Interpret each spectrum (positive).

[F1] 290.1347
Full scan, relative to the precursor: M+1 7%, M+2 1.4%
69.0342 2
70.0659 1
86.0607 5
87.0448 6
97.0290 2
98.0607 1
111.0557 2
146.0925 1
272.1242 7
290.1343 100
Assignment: Best ion formula, uncertain: C11H20N3O6+. (p = 0.62). Retention time: 12.4 min.
Peaks:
- m/z 69.0342 C4H5O+
- m/z 70.0659 C4H8N+
- m/z 86.0607 C4H8NO+
- m/z 87.0448 C4H7O2+
- m/z 97.0290 C5H5O2+ (loss of C6H15N3O4)
- m/z 98.0607 C5H8NO+ (loss of C6H12N2O5)
- m/z 111.0557 C5H7N2O+ (loss of C6H13NO5)
- m/z 146.0925 C5H12N3O2+ (loss of C6H8O4)
- m/z 272.1242 C11H18N3O5+ (loss of H2O)
- m/z 290.1343 precursor

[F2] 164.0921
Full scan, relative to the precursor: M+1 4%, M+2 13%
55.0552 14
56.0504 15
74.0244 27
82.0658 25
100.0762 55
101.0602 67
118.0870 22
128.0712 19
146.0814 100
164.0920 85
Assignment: Likely formula C6H13NO4 ([M+H]+, ion C6H14NO4+). Class: Carboxylic acids and derivatives. (p = 0.99). Retention time: 12.2 min.
Ranked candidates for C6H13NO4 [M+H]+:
- 15% 2-amino-5,6-dihydroxyhexanoic acid, NC(CCC(O)CO)C(=O)O
- 6% 2-amino-6,6-dihydroxyhexanoic acid, NC(CCCC(O)O)C(=O)O
- 79% not listed
Peaks:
- m/z 55.0552 C4H7+ (loss of C2H7NO4)
- m/z 56.0504 C3H6N+ (loss of C3H8O4)
- m/z 74.0244 C2H4NO2+ (loss of C4H10O2)
- m/z 82.0658 C5H8N+ (loss of CH6O4)
- m/z 100.0762 C5H10NO+ (loss of CH2O2 + H2O)
- m/z 101.0602 C5H9O2+ (loss of CH5NO2)
- m/z 118.0870 C5H12NO2+ (loss of CH2O2)
- m/z 128.0712 C6H10NO2+ (loss of 2 H2O)
- m/z 146.0814 C6H12NO3+ (loss of H2O)
- m/z 164.0920 precursor

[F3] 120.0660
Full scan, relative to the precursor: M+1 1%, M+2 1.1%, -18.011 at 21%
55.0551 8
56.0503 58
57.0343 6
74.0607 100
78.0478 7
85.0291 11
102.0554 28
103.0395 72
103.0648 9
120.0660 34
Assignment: Ion formula C4H10NO3+; adduct and structure open. (p = 1.00). Retention time: 12.2 min.
Ranked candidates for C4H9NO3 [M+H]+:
- 10% 2-hydroxy-4-aminobutanoate, NCCC(O)C(=O)O
- 90% not listed
Peaks:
- m/z 56.0503 C3H6N+ (loss of CH2O2 + H2O)
- m/z 57.0343 C3H5O+ (loss of CH5NO2)
- m/z 74.0607 C3H8NO+ (loss of CH2O2)
- m/z 85.0291 C4H5O2+ (loss of H2O + NH3)
- m/z 102.0554 C4H8NO2+ (loss of H2O)
- m/z 103.0395 C4H7O3+ (loss of NH3)
- m/z 120.0660 precursor

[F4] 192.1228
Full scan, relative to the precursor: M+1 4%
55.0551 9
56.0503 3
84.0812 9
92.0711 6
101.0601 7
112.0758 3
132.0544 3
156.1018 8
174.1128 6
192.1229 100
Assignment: Likely formula C8H17NO4 ([M+H]+, ion C8H18NO4+). (p = 0.99). Retention time: 11.5 min.
Ranked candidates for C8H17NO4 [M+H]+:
- 45% 5-(2,3-dihydroxypropylamino)pentanoic acid, O=C(O)CCCCNCC(O)CO
- 5% CC(NCCCCC(=O)O)C(O)O (in silico)
- 50% not listed
Peaks:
- m/z 55.0551 C4H7+ (loss of C4H11NO4)
- m/z 56.0503 C3H6N+ (loss of C5H12O4)
- m/z 84.0812 C5H10N+ (loss of C3H8O4)
- m/z 92.0711 C3H10NO2+ (loss of C5H8O2)
- m/z 101.0601 C5H9O2+ (loss of C3H9NO2)
- m/z 112.0758 C6H10NO+ (loss of C2H8O3)
- m/z 156.1018 C8H14NO2+ (loss of 2 H2O)
- m/z 174.1128 C8H16NO3+ (loss of H2O)
- m/z 192.1229 precursor

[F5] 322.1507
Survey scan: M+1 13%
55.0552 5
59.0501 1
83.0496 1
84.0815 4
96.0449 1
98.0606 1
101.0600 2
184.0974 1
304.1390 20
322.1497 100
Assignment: Likely formula C13H23NO8 ([M+H]+, ion C13H24NO8+). (p = 0.72). Retention time: 11.8 min.
Peaks:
- m/z 55.0552 C4H7+
- m/z 59.0501 C3H7O+
- m/z 83.0496 C5H7O+
- m/z 84.0815 C5H10N+
- m/z 101.0600 C5H9O2+
- m/z 304.1390 C13H22NO7+ (loss of H2O)
- m/z 322.1497 precursor

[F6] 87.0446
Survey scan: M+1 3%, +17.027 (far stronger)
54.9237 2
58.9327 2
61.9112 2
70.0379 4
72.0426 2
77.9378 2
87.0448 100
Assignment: No confident match or formula. Retention time: 11.9 min.

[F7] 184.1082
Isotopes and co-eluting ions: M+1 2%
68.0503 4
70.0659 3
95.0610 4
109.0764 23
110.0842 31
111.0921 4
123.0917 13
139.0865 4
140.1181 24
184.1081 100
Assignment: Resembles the [M+H]+ spectrum of 1-Methyl-L-histidine (Cn1cnc(CC(N)C(=O)O)c1, m/z 170.0924); the precursor differs by +CH2. 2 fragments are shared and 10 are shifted. Formula C8H13N3O2, [M+H]+. Most simply one more CH2 (methylated form or homolog), position undetermined. The formula is firmer than the structure. Retention time: 11.6 min.
Peaks:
- m/z 68.0503 C4H6N+ (loss of C4H8N2O2)
- m/z 70.0659 C4H8N+ (loss of C4H6N2O2)
- m/z 95.0610 C5H7N2+ (loss of C3H7NO2)
- m/z 109.0764 C6H9N2+ (loss of C2H5NO2)
- m/z 111.0921 C6H11N2+ (loss of C2H3NO2)
- m/z 123.0917 C7H11N2+ (loss of CH3NO2)
- m/z 139.0865 C7H11N2O+ (loss of CH3NO)
- m/z 140.1181 C7H14N3+ (loss of CO2)
- m/z 184.1081 precursor

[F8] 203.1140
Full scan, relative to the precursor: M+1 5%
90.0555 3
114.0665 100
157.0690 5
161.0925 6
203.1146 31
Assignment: Ion formula C7H15N4O3+; adduct and structure open. Class: Carboxylic acids and derivatives. (p = 0.99). Retention time: 11.7 min.
Peaks:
- m/z 114.0665 C4H8N3O+ (loss of C3H7NO2)
- m/z 161.0925 C6H13N2O3+ (loss of CH2N2)
- m/z 203.1146 precursor

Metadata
Species: Homo sapiens
Mass spectrometer: Thermo Q Exactive HF hybrid Orbitrap
Clinical group: peanut allergic
Material: feces
Run details: allergic infant: Allergic 8 yrs; chromatography: HILIC; SeQuant ZIC-pHILIC (150 x 2.1 mm,5um)
Data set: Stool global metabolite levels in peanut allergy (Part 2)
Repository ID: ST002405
